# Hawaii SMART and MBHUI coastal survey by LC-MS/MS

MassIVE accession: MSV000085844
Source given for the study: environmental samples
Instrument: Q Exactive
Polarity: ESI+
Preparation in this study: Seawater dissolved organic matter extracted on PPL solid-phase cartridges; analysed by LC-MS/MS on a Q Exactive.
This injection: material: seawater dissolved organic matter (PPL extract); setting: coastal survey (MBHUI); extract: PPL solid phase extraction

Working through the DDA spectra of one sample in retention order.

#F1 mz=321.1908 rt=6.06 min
83.086[3]
87.045[23] = C4H7O2+
97.102[9] = C7H13+
99.045[4]
107.086[4] = C8H11+
125.096[9] = C8H13O+
146.982[4]
197.118[4]
215.128[100] = C11H19O4+
257.154[2]
259.154[6]
303.182[17] = C15H27O6+
Interpretation: Tentative composition C15H29O7+.

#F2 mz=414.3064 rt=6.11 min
87.081[20] = C5H11O+
89.060[68] = C4H9O2+
103.076[41] = C5H11O2+
117.091[100] = C6H13O2+
131.107[39] = C7H15O2+
133.086[20]
147.102[26] = C7H15O3+
161.117[18] = C8H17O3+
175.133[17] = C9H19O3+
185.117[18] = C10H17O3+
333.170[19]
361.164[22]
379.175[25]
414.309[23] = C19H44NO8+ (precursor)
Interpretation: C19H44NO8+; most likely C19H40O8 as [M+NH4]+. No structure assigned.
Ranked candidates for C19H40O8 [M+NH4]+: OCCCOCCCOCCCOCCCOCCCOCCOCCO (in silico): 0.10; other: 0.90

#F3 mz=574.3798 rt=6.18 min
87.045[2]
89.060[21] = C4H9O2+
97.102[3]
99.045[4]
125.096[4]
133.086[15]
169.122[20] = C10H17O2+
177.113[4]
187.099[2]
187.133[100] = C10H19O3+
Interpretation: C26H56NO12+; most likely C26H52O12 as [M+NH4]+. No structure assigned. Likely class: Fatty Acyls.
Ranked candidates for C26H52O12 [M+NH4]+: O=C(CCCCCCCO)OCCOCCOCCOCCOCCOCCOCCOCCOCCO (in silico): 0.16; CCCCCC(O)CC(=O)OCCOCCOCCOCCOCCOCCOCCOCCOCCO (in silico): 0.03; other: 0.81

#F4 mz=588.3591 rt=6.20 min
83.086[6] = C6H11+
89.060[31] = C4H9O2+
101.060[4] = C5H9O2+
125.096[5] = C8H13O+
133.086[24]
183.102[5] = C10H15O3+
201.112[75] = C10H17O4+
215.128[100] = C11H19O4+
245.138[17] = C12H21O5+
259.154[12] = C13H23O5+
289.165[10] = C14H25O6+
303.180[10] = C15H27O6+
333.191[4]
553.322[4] = C26H49O12+
Interpretation: C26H54NO13+; most likely C26H50O13 as [M+NH4]+. No structure assigned.

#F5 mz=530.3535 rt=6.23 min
87.045[2]
89.060[19] = C4H9O2+
97.102[4]
99.045[3]
107.086[2]
125.097[3]
133.086[12]
169.122[14] = C10H17O2+
177.113[3]
187.133[100] = C10H19O3+
215.127[2]
Interpretation: C24H52NO11+; most likely C24H48O11 as [M+NH4]+. No structure assigned. Likely class: Fatty Acyls.
Ranked candidates for C24H48O11 [M+NH4]+: O=C(CCCCCCCO)OCCOCCOCCOCCOCCOCCOCCOCCO (in silico): 0.20; other: 0.80

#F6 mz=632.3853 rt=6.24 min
83.086[4] = C6H11+
89.060[38] = C4H9O2+
97.102[4] = C7H13+
101.060[4] = C5H9O2+
125.096[5] = C8H13O+
133.086[26]
145.086[4] = C7H13O3+
201.112[57] = C10H17O4+
215.128[100] = C11H19O4+
245.138[14] = C12H21O5+
259.154[14] = C13H23O5+
289.164[8]
303.180[10] = C15H27O6+
347.207[4] = C17H31O7+
Interpretation: C28H58NO14+; most likely C28H54O14 as [M+NH4]+. No structure assigned.
Ranked candidates for C28H54O14 [M+NH4]+: O=C(CCCCCCCC(=O)OCC(O)CO)OCCOCCOCCOCCOCCOCCOCCOCCO (in silico): 0.21; other: 0.79

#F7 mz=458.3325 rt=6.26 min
87.045[8] = C4H7O2+
87.081[21] = C5H11O+
89.060[84] = C4H9O2+
103.076[55] = C5H11O2+
117.091[100] = C6H13O2+
131.107[40] = C7H15O2+
133.086[37]
147.102[20] = C7H15O3+
161.117[22] = C8H17O3+
175.133[15] = C9H19O3+
185.117[29] = C10H17O3+
377.158[8]
405.199[7]
423.158[10]
Interpretation: C21H48NO9+; most likely C21H44O9 as [M+NH4]+. No structure assigned. Likely class: Organooxygen compounds.
Ranked candidates for C21H44O9 [M+NH4]+: CCCOCCOCCOCCOCCOCCOCCOCCOCCOCC: 0.25; CCOCCOCCOCCOCCOCCOCCOCCOCCOC(C)C: 0.08; CCCCOCCOCCOCCOCCOCCOCCOCCOCCOC: 0.03; other: 0.64

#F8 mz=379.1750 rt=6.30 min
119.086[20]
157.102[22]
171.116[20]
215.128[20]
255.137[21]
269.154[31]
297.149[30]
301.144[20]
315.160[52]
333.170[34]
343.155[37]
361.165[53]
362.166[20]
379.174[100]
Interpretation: No annotation.

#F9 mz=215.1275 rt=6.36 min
79.055[4] = C6H7+
81.070[4] = C6H9+
83.086[9] = C6H11+
93.070[2] = C7H9+
95.086[2] = C7H11+
97.102[23] = C7H13+
107.086[7] = C8H11+
109.102[3] = C8H13+
125.096[18] = C8H13O+
135.081[2] = C9H11O+
169.101[2]
189.113[2] = C9H17O4+
197.117[2] = C11H17O3+
215.128[100] = C11H19O4+ (precursor)
Interpretation: Composition C11H19O4+; not identified further. Co-elutes with F8, which gives this ion as a fragment: possibly formed in the source.

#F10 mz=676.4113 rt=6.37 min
87.045[5] = C4H7O2+
89.060[42] = C4H9O2+
97.102[4] = C7H13+
101.060[6] = C5H9O2+
125.096[5] = C8H13O+
133.086[33]
145.086[6] = C7H13O3+
177.112[5] = C8H17O4+
201.112[22] = C10H17O4+
215.128[100] = C11H19O4+
245.138[5] = C12H21O5+
259.154[14] = C13H23O5+
303.181[11] = C15H27O6+
347.207[5] = C17H31O7+
Interpretation: C30H62NO15+; most likely C30H58O15 as [M+NH4]+. No structure assigned.

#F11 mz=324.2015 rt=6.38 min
101.060[20] = C5H9O2+
103.076[100] = C5H11O2+
129.055[24] = C6H9O3+
161.117[11] = C8H17O3+
187.097[44]
261.148[2]
289.143[3]
307.154[4]
Interpretation: C14H30NO7+; most likely C14H26O7 as [M+NH4]+. No structure assigned.

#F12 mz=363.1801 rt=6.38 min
81.071[27] = C6H9+
107.086[24] = C8H11+
119.086[23] = C9H11+
171.117[22] = C13H15+
253.159[23] = C18H21O+
257.154[26] = C17H21O2+
271.168[25]
281.154[24] = C19H21O2+
285.149[22] = C18H21O3+
299.165[47] = C19H23O3+
317.175[38] = C19H25O4+
327.160[46] = C20H23O4+
345.170[52] = C20H25O5+
363.180[100] = C20H27O6+ (precursor)
Interpretation: C20H27O6+; most likely C20H26O6 as [M+H]+. No structure assigned.
